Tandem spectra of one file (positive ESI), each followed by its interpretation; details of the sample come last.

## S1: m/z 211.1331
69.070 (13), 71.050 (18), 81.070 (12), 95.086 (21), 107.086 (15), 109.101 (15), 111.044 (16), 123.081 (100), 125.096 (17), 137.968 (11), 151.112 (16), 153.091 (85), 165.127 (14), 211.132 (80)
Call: Composition C12H19O3+; not identified further. (p = 1.00). Observed at 508 s.
Assigned peaks: 69.070: C5H9+; 71.050: C4H7O+; 81.070: C6H9+; 95.086: C7H11+; 107.086: C8H11+; 109.101: C8H13+; 111.044: C6H7O2+; 123.081: C8H11O+ loss of C4H8O2; 125.096: C8H13O+ loss of C4H6O2; 151.112: C10H15O+ loss of C2H4O2; 153.091: C9H13O2+ loss of C3H6O; 165.127: C11H17O+ loss of CH2O2; 211.132: C12H19O3+ (precursor)

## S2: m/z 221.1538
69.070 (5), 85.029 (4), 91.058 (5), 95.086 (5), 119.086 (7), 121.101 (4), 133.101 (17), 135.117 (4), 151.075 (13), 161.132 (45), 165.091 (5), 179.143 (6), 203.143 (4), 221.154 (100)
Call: Composition C14H21O2+; not identified further. (p = 0.99). Observed at 545 s.
Assigned peaks: 69.070: C5H9+; 85.029: C4H5O2+; 95.086: C7H11+; 119.086: C9H11+; 121.101: C9H13+; 133.101: C10H13+ loss of C4H8O2; 135.117: C10H15+ loss of C4H6O2; 151.075: C9H11O2+ loss of C5H10; 161.132: C12H17+ loss of C2H4O2; 165.091: C10H13O2+ loss of C4H8; 179.143: C12H19O+ loss of C2H2O; 203.143: C14H19O+ loss of H2O; 221.154: C14H21O2+ (precursor)

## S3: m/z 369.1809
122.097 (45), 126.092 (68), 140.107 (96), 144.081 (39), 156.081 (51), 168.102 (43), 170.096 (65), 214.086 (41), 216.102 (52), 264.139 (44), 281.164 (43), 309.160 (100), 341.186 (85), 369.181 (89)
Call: Likely formula C21H24N2O4 ([M+H]+, ion C21H25N2O4+). (p = 0.93). Observed at 456 s.
Assigned peaks: 122.097: C8H12N+; 126.092: C7H12NO+; 140.107: C8H14NO+; 144.081: C10H10N+; 156.081: C11H10N+; 168.102: C9H14NO2+; 170.096: C12H12N+; 214.086: C13H12NO2+; 216.102: C13H14NO2+; 264.139: C18H18NO+; 309.160: C19H21N2O2+ loss of C2H4O2; 341.186: C20H25N2O3+ loss of CO; 369.181: C21H25N2O4+ (precursor)

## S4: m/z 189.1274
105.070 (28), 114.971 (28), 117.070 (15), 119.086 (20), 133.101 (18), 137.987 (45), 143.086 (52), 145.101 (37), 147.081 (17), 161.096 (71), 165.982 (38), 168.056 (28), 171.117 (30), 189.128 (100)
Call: Composition C13H17O+; not identified further. (p = 1.00). Observed at 474 s.
Assigned peaks: 105.070: C8H9+ loss of C5H8O; 117.070: C9H9+ loss of C4H8O; 119.086: C9H11+ loss of C4H6O; 133.101: C10H13+ loss of C3H4O; 143.086: C11H11+ loss of C2H6O; 145.101: C11H13+ loss of C2H4O; 147.081: C10H11O+ loss of C3H6; 161.096: C11H13O+ loss of C2H4; 171.117: C13H15+ loss of H2O; 189.128: C13H17O+ (precursor)

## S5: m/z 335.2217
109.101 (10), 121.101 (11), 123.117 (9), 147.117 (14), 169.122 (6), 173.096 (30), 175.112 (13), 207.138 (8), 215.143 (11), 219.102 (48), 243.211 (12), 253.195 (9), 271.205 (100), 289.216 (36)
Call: Likely formula C20H30O4 ([M+H]+, ion C20H31O4+). (p = 0.87). Observed at 494 s.
Assigned peaks: 109.101: C8H13+; 121.101: C9H13+; 123.117: C9H15+; 147.117: C11H15+; 169.122: C10H17O2+; 173.096: C12H13O+; 175.112: C12H15O+; 207.138: C13H19O2+; 215.143: C15H19O+; 219.102: C13H15O3+; 243.211: C18H27+ loss of C2H4O4; 253.195: C19H25+ loss of CH6O4; 271.205: C19H27O+ loss of CH2O2 + H2O; 289.216: C19H29O2+ loss of CH2O2

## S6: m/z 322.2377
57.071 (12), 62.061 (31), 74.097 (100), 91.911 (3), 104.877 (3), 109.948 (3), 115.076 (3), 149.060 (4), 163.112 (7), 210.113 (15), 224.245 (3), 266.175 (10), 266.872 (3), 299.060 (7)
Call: Likely formula C19H31NO3 ([M+H]+, ion C19H32NO3+). (p = 0.93). Observed at 495 s.
Ranked candidates for C19H31NO3 [M+H]+: 38% CC(C)(C)c1cc(CCC(=O)NCCO)cc(C(C)(C)C)c1O; 8% CC(C)(C)c1cc(CCC(=O)OCCN)cc(C(C)(C)C)c1O (in silico); 54% not listed
Assigned peaks: 57.071: C4H9+; 62.061: C2H8NO+; 74.097: C4H12N+; 163.112: C11H15O+; 210.113: C11H16NO3+; 266.175: C15H24NO3+ loss of C4H8

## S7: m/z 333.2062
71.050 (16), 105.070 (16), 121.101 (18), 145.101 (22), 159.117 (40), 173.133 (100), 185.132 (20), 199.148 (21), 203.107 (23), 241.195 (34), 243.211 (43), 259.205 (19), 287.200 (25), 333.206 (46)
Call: Likely formula C20H28O4 ([M+H]+, ion C20H29O4+). (p = 0.87). Observed at 484 s.
Ranked candidates for C20H28O4 [M+H]+: 11% Gibberellin A12, C=C1CC23CC1CCC2C1(C)CCCC(C)(C(=O)O)C1C3C(=O)O; 89% not listed
Assigned peaks: 71.050: C4H7O+; 105.070: C8H9+; 121.101: C9H13+; 145.101: C11H13+; 159.117: C12H15+; 173.133: C13H17+; 185.132: C14H17+; 199.148: C15H19+; 203.107: C13H15O2+; 241.195: C18H25+ loss of C2H4O4; 243.211: C18H27+ loss of C2H2O4; 259.205: C18H27O+ loss of C2H2O3; 333.206: C20H29O4+ (precursor)

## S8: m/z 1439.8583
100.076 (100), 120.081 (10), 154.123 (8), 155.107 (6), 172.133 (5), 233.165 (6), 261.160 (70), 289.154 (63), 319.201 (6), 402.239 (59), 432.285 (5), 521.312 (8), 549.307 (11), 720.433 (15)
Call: Composition C80H115N10O14+; not identified further. Class: Polypeptides. (p = 1.00). Observed at 456 s.
Ranked candidates for C40H57N5O7 [2M+H]+: 30% Carfilzomib, CC(C)CC(NC(=O)C(CCc1ccccc1)NC(=O)CN1CCOCC1)C(=O)NC(Cc1ccccc1)C(=O)NC(CC(C)C)C(=O)C1(C)CO1; 5% CCC(C)C(NC(=O)C(CCc1ccccc1)NC(=O)CN1CCOCC1)C(=O)NC(Cc1ccccc1)C(=O)NC(CC(C)C)C(=O)C1(C)CO1; 4% CCCCC(NC(=O)C(Cc1ccccc1)NC(=O)C(CC(C)C)NC(=O)C(CCc1ccccc1)NC(=O)CN1CCOCC1)C(=O)C1(C)CO1; 3% CCC(C)C(NC(=O)C(Cc1ccccc1)NC(=O)C(CC(C)C)NC(=O)C(CCc1ccccc1)NC(=O)CN1CCOCC1)C(=O)C1(C)CO1; 58% not listed
Assigned peaks: 100.076: C5H10NO+; 120.081: C8H10N+; 154.123: C9H16NO+; 155.107: C9H15O2+; 172.133: C9H18NO2+; 233.165: C14H21N2O+; 261.160: C15H21N2O2+; 289.154: C16H21N2O3+; 319.201: C18H27N2O3+; 402.239: C22H32N3O4+; 432.285: C24H38N3O4+

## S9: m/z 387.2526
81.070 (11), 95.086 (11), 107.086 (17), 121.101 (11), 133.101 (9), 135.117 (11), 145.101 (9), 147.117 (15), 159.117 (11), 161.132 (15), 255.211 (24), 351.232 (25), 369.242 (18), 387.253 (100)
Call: Putatively Bufalin (C24H34O4, [M+H]+): CC12CCC(O)CC1CCC1C2CCC2(C)C(c3ccc(=O)oc3)CCC12O. Observed at 477 s.
Assigned peaks: 81.070: C6H9+; 95.086: C7H11+; 107.086: C8H11+; 121.101: C9H13+; 133.101: C10H13+; 135.117: C10H15+; 145.101: C11H13+; 147.117: C11H15+; 159.117: C12H15+; 161.132: C12H17+; 255.211: C19H27+; 351.232: C24H31O2+ loss of 2 H2O; 369.242: C24H33O3+ loss of H2O; 387.253: C24H35O4+ (precursor)

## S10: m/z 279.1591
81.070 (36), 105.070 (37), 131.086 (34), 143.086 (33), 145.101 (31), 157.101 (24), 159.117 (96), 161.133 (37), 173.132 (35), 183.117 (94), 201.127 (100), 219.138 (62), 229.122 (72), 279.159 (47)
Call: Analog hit: Burrodin | C=C1C(=O)OC2CC(C)C3C(O)CC(=O)C3(C)CC12 | [M+H]+ | delta +14.0157 | +CH2. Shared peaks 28, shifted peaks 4. Formula C16H22O4, [M+H]+. The formula is firmer than the structure. Observed at 425 s.
Assigned peaks: 81.070: C6H9+; 105.070: C8H9+; 131.086: C10H11+; 143.086: C11H11+; 145.101: C11H13+; 157.101: C12H13+; 159.117: C12H15+; 161.133: C12H17+; 173.132: C13H17+; 183.117: C14H15+ loss of C2H8O4; 201.127: C14H17O+ loss of C2H6O3; 219.138: C14H19O2+ loss of C2H4O2; 229.122: C15H17O2+ loss of CH6O2; 279.159: C16H23O4+ (precursor)

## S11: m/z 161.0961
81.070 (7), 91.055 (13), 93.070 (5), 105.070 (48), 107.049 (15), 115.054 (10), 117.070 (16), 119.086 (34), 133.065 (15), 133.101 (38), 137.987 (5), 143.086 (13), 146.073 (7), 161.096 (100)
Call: Composition C11H13O+; not identified further. (p = 1.00). Observed at 471 s.
Assigned peaks: 81.070: C6H9+ loss of C5H4O; 91.055: C7H7+ loss of C4H6O; 93.070: C7H9+ loss of C4H4O; 105.070: C8H9+ loss of C3H4O; 107.049: C7H7O+ loss of C4H6; 115.054: C9H7+ loss of C2H6O; 117.070: C9H9+ loss of C2H4O; 119.086: C9H11+ loss of C2H2O; 133.065: C9H9O+ loss of C2H4; 133.101: C10H13+ loss of CO; 143.086: C11H11+ loss of H2O; 146.073: C10H10O+•; 161.096: C11H13O+ (precursor)

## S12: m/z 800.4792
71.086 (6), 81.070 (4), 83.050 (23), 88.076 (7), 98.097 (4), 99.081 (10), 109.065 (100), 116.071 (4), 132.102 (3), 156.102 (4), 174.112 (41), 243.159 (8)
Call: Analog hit: Turimycin H-5 | COC1C(O)CC(=O)OC(C)CC=CC=CC(O)C(C)CC(CC=O)C1OC1OC(C)C(OC2CC(C)(O)C(OC(=O)CC(C)C)C(C)O2)C(N(C)C)C1O | [M+H]+ | delta +14.0157 | +CH2. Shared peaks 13, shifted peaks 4. Ion C41H70NO14+, neutral C41H69NO14. Probably one more CH2 (methylated form or homolog); the site is not known. Observed at 414 s.
Assigned peaks: 71.086: C5H11+; 81.070: C6H9+; 83.050: C5H7O+; 88.076: C4H10NO+; 98.097: C6H12N+; 99.081: C6H11O+; 109.065: C7H9O+; 116.071: C5H10NO2+; 132.102: C6H14NO2+; 156.102: C8H14NO2+; 174.112: C8H16NO3+; 243.159: C13H23O4+

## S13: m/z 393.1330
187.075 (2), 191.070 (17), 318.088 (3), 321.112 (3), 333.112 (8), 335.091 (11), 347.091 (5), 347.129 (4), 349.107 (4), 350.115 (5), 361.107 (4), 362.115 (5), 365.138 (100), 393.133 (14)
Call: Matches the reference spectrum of Tephrosin. Formula C23H22O7, ion [M+H-H2O]+, structure COc1cc2c(cc1OC)C1(O)C(=O)c3ccc4c(c3OC1CO2)C=CC(C)(C)O4. The isomer Sarcolobine (COc1cc2c(cc1OC)C1(O)C(=O)c3ccc4c(c3OC1CO2)C1C(O4)C1(C)C) fits about as well. Class: Phenylpropanoids and polyketides > Isoflavonoids. Observed at 549 s.
Assigned peaks: 187.075: C12H11O2+; 191.070: C11H11O3+; 321.112: C20H17O4+ loss of C3H4O2; 333.112: C21H17O4+ loss of C2H4O2; 335.091: C20H15O5+ loss of C3H6O; 347.129: C22H19O4+ loss of CH2O2; 349.107: C21H17O5+ loss of C2H4O; 361.107: C22H17O5+ loss of CH4O; 365.138: C22H21O5+ loss of CO; 393.133: C23H21O6+ (precursor)

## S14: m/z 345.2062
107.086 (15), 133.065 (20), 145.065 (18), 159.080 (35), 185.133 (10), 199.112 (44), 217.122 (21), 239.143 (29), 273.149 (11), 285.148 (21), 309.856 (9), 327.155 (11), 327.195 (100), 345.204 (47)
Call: Composition C21H29O4+; not identified further. (p = 1.00). Observed at 483 s.
Assigned peaks: 107.086: C8H11+; 133.065: C9H9O+; 145.065: C10H9O+; 159.080: C11H11O+; 185.133: C14H17+; 199.112: C14H15O+; 217.122: C14H17O2+; 239.143: C17H19O+; 273.149: C17H21O3+ loss of C4H8O; 285.148: C18H21O3+ loss of C3H8O; 327.195: C21H27O3+ loss of H2O; 345.204: C21H29O4+ (precursor)

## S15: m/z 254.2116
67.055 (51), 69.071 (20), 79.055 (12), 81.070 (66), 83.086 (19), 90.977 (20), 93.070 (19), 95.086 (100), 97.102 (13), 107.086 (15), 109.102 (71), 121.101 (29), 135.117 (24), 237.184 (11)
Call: Composition C15H28NO2+; not identified further. (p = 1.00). Observed at 522 s.
Assigned peaks: 67.055: C5H7+; 69.071: C5H9+; 79.055: C6H7+; 81.070: C6H9+; 83.086: C6H11+; 93.070: C7H9+; 95.086: C7H11+; 97.102: C7H13+; 107.086: C8H11+; 109.102: C8H13+; 121.101: C9H13+; 135.117: C10H15+

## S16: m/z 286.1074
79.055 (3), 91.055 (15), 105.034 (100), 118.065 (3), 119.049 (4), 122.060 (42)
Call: [M+H]+ of N-Benzoyl-(2R,3S)-3-phenylisoserine (C16H15NO4); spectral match. O=C(NC(c1ccccc1)C(O)C(=O)O)c1ccccc1. Observed at 523 s.
Assigned peaks: 79.055: C6H7+ (*c1ccccc1); 91.055: C7H7+ benzyl/tropylium; 105.034: C7H5O+ benzoyl; 118.065: C8H8N+; 119.049: C8H7O+; 122.060: C7H8NO+ (*NC(=O)c1ccccc1)

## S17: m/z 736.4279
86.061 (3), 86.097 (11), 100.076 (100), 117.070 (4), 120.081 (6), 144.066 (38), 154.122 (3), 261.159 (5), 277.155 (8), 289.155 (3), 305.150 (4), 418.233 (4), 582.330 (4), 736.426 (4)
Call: Likely formula C40H57N5O8 ([M+H]+, ion C40H58N5O8+). (p = 0.97). Observed at 471 s.
Ranked candidates: 12% CC(C)CC(NC(=O)C(CCc1ccccc1)NC(=O)C[N+]1([O-])CCOCC1)C(=O)NC(Cc1ccccc1)C(=O)NC(CC(C)C)C(=O)C1(C)CO1 as [M+H]+ (in silico); 4% CC(C)CC(NC(=O)C(CCc1ccccc1)NC(=O)CN1CCOCC1)C(=O)NC(Cc1ccccc1)C(=O)NC(CC(C)C)C(=O)C1(CO)CO1 as [M+H]+; 3% COC(=O)C=CC(CC(C)C)NC(=O)C(Cc1ccccc1)NC(=O)C(CC(C)C)NC(=O)C(CCc1ccccc1)NC(=O)C[N+]1([O-])CCOCC1 as [M+H]+ (in silico); 3% CC(C)CC(NC(=O)C(CCc1ccccc1)NC(=O)C[N+]1([O-])CCOCC1)C(=O)NC(Cc1ccccc1)C(=O)NC(CC(C)C)C(=O)C(C)(O)CO as [M+H-H2O]+ (in silico); 78% not listed
Assigned peaks: 86.097: C5H12N+; 100.076: C5H10NO+; 117.070: C9H9+; 120.081: C8H10N+; 144.066: C6H10NO3+; 261.159: C15H21N2O2+; 277.155: C15H21N2O3+; 736.426: C40H58N5O8+ (precursor)

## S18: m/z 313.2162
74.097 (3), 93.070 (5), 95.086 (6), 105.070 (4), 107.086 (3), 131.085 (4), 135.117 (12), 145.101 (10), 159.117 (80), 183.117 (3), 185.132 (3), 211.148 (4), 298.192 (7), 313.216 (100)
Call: Composition C21H29O2+; not identified further. (p = 1.00). Observed at 545 s.
Assigned peaks: 93.070: C7H9+; 95.086: C7H11+; 105.070: C8H9+; 131.085: C10H11+; 135.117: C10H15+; 145.101: C11H13+; 159.117: C12H15+; 183.117: C14H15+; 211.148: C16H19+; 313.216: C21H29O2+ (precursor)

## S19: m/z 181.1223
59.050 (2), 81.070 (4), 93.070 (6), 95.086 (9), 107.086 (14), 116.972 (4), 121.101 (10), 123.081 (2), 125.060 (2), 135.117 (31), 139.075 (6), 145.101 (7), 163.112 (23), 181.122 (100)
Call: Dihydroactinidiolide, C11H16O2, [M+H]+, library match (level 2). SMILES CC1(C)CCCC2(C)OC(=O)C=C12. Observed at 429 s.
Assigned peaks: 59.050: C3H7O+; 81.070: C6H9+; 93.070: C7H9+ loss of C4H8O2; 95.086: C7H11+ loss of C4H6O2; 107.086: C8H11+ loss of C3H6O2; 121.101: C9H13+ loss of C2H4O2; 123.081: C8H11O+ loss of C3H6O; 125.060: C7H9O2+ loss of C4H8; 135.117: C10H15+ loss of CH2O2; 139.075: C8H11O2+ loss of C3H6; 145.101: C11H13+ loss of 2 H2O; 163.112: C11H15O+ loss of H2O; 181.122: C11H17O2+ (precursor)

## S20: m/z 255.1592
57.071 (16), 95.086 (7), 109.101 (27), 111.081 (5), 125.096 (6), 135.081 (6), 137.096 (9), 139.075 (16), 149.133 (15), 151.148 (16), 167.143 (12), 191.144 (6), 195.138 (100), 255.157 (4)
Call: Composition C14H23O4+; not identified further. (p = 0.99). Observed at 465 s.
Assigned peaks: 57.071: C4H9+; 95.086: C7H11+; 109.101: C8H13+; 111.081: C7H11O+; 125.096: C8H13O+; 135.081: C9H11O+; 137.096: C9H13O+; 139.075: C8H11O2+; 149.133: C11H17+; 151.148: C11H19+; 167.143: C11H19O+ loss of C3H4O3; 191.144: C13H19O+ loss of CH2O2 + H2O; 195.138: C12H19O2+ loss of C2H4O2; 255.157: C14H23O4+ (precursor)

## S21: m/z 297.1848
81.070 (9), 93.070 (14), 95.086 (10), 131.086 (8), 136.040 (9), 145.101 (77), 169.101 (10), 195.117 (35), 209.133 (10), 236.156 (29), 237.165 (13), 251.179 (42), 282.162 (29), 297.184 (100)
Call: Composition C20H25O2+; not identified further. Class: Prenol lipids. (p = 1.00). Observed at 438 s.
Assigned peaks: 81.070: C6H9+; 93.070: C7H9+; 95.086: C7H11+; 131.086: C10H11+; 145.101: C11H13+; 169.101: C13H13+; 195.117: C15H15+; 209.133: C16H17+ loss of C4H8O2; 236.156: C18H20+•; 237.165: C18H21+ loss of C2H4O2; 251.179: C19H23+ loss of CH2O2; 282.162: C19H22O2+•; 297.184: C20H25O2+ (precursor)

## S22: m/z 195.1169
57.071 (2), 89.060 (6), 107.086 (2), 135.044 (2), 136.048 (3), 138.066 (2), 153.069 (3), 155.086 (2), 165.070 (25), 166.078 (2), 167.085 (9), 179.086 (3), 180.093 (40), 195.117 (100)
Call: Composition C15H15+; not identified further. (p = 1.00). Observed at 473 s.
Assigned peaks: 57.071: C4H9+; 107.086: C8H11+ loss of C7H4; 153.069: C12H9+ loss of C3H6; 155.086: C12H11+ loss of C3H4; 165.070: C13H9+ loss of C2H6; 167.085: C13H11+ loss of C2H4; 179.086: C14H11+ loss of CH4; 180.093: C14H12+•; 195.117: C15H15+ (precursor)

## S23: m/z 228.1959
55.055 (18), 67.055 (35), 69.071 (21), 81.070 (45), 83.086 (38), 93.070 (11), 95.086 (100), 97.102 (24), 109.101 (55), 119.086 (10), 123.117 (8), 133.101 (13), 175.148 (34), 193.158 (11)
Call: Composition C13H26NO2+; not identified further. Class: Fatty Acyls. (p = 1.00). Observed at 449 s.
Assigned peaks: 55.055: C4H7+; 67.055: C5H7+; 69.071: C5H9+; 81.070: C6H9+; 83.086: C6H11+; 93.070: C7H9+; 95.086: C7H11+; 97.102: C7H13+; 109.101: C8H13+; 119.086: C9H11+; 123.117: C9H15+; 133.101: C10H13+ loss of C3H13NO2; 175.148: C13H19+ loss of 2 H2O + NH3; 193.158: C13H21O+ loss of H2O + NH3

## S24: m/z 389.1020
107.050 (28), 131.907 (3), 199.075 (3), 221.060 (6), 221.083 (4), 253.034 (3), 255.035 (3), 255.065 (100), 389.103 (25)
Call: Likely formula C23H16O6 ([M+H]+, ion C23H17O6+). Class: Isoflavonoids. (p = 0.98). Observed at 487 s.
Assigned peaks: 107.050: C7H7O+; 221.060: C15H9O2+; 255.065: C15H11O4+; 389.103: C23H17O6+ (precursor)

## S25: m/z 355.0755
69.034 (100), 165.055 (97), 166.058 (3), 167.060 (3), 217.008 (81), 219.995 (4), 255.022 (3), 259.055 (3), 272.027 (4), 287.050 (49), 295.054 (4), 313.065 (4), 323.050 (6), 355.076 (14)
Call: Unknown. Observed at 464 s.

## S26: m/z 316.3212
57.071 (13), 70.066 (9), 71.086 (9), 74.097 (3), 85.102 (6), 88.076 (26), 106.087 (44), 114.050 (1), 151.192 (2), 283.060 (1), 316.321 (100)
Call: Composition C19H42NO2+; not identified further. (p = 1.00). Observed at 512 s.
Assigned peaks: 57.071: C4H9+; 71.086: C5H11+; 85.102: C6H13+; 316.321: C19H42NO2+ (precursor)

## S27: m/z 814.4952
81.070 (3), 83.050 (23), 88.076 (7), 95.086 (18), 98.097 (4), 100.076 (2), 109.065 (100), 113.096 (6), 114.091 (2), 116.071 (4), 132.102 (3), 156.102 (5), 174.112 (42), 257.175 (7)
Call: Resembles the [M+H]+ spectrum of Turimycin H-5 (COC1C(O)CC(=O)OC(C)CC=CC=CC(O)C(C)CC(CC=O)C1OC1OC(C)C(OC2CC(C)(O)C(OC(=O)CC(C)C)C(C)O2)C(N(C)C)C1O, m/z 786.4634); the precursor differs by +C2H4. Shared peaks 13, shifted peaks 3. That gives C42H71NO14 ([M+H]+). Observed at 432 s.
Assigned peaks: 81.070: C6H9+; 83.050: C5H7O+; 88.076: C4H10NO+; 98.097: C6H12N+; 100.076: C5H10NO+; 109.065: C7H9O+; 113.096: C7H13O+; 114.091: C6H12NO+; 116.071: C5H10NO2+; 132.102: C6H14NO2+; 156.102: C8H14NO2+; 174.112: C8H16NO3+; 257.175: C14H25O4+

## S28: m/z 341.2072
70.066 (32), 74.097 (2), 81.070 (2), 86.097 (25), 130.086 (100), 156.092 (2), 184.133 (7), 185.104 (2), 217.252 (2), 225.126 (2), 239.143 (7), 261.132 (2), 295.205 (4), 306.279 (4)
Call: Likely formula C17H28N2O5 ([M+H]+, ion C17H29N2O5+). (p = 0.97). Observed at 490 s.
Assigned peaks: 70.066: C4H8N+; 86.097: C5H12N+; 130.086: C6H12NO2+; 184.133: C10H18NO2+

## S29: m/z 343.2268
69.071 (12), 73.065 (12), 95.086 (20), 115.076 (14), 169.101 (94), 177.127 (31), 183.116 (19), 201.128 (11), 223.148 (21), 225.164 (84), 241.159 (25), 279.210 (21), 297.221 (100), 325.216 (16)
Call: Composition C22H31O3+; not identified further. (p = 1.00). Observed at 501 s.
Assigned peaks: 69.071: C5H9+; 73.065: C4H9O+; 95.086: C7H11+; 115.076: C6H11O2+; 169.101: C13H13+; 177.127: C12H17O+; 183.116: C14H15+; 201.128: C14H17O+; 223.148: C17H19+; 225.164: C17H21+; 241.159: C17H21O+; 279.210: C21H27+ loss of CH2O2 + H2O; 297.221: C21H29O+ loss of CH2O2; 325.216: C22H29O2+ loss of H2O

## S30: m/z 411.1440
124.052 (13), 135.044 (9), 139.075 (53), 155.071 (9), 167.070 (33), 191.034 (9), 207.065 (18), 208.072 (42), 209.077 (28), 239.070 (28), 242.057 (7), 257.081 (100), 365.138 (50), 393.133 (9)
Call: Likely formula C23H22O7 ([M+H]+, ion C23H23O7+). (p = 0.99). Observed at 548 s.
Ranked candidates for C23H22O7 [M+H]+: 28% Tephrosin, COc1cc2c(cc1OC)C1(O)C(=O)c3ccc4c(c3OC1CO2)C=CC(C)(C)O4; 12% alpha-Toxicarol, COc1cc2c(cc1OC)C1C(=O)c3c(O)cc4c(c3OC1CO2)C=CC(C)(C)O4; 9% [IIN-based: Match], C=C(C)C1Cc2c(ccc3c2OC2COc4cc(OC)c(OC)cc4C2(O)C3=O)O1; 8% COc1cc2c(cc1OC)C1C(=O)c3ccc4c(c3OC1C(O)O2)C=CC(C)(C)O4; 7% Sarcolobine, COc1cc2c(cc1OC)C1(O)C(=O)c3ccc4c(c3OC1CO2)C1C(O4)C1(C)C; 36% not listed
Assigned peaks: 124.052: C7H8O2+•; 135.044: C8H7O2+; 139.075: C8H11O2+; 155.071: C8H11O3+; 167.070: C9H11O3+; 191.034: C10H7O4+; 207.065: C11H11O4+; 239.070: C15H11O3+; 257.081: C15H13O4+; 365.138: C22H21O5+ loss of CH2O2; 393.133: C23H21O6+ loss of H2O

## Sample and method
Mass spectrometer: Q Exactive HF
Preparation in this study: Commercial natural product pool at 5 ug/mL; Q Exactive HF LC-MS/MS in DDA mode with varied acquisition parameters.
Material: commercial natural products pool
Method: DDA, AGC target 1E6
Dose: 5 ug/mL
Project: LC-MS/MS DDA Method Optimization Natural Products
Keywords: Natural compounds, Parameters, DDA
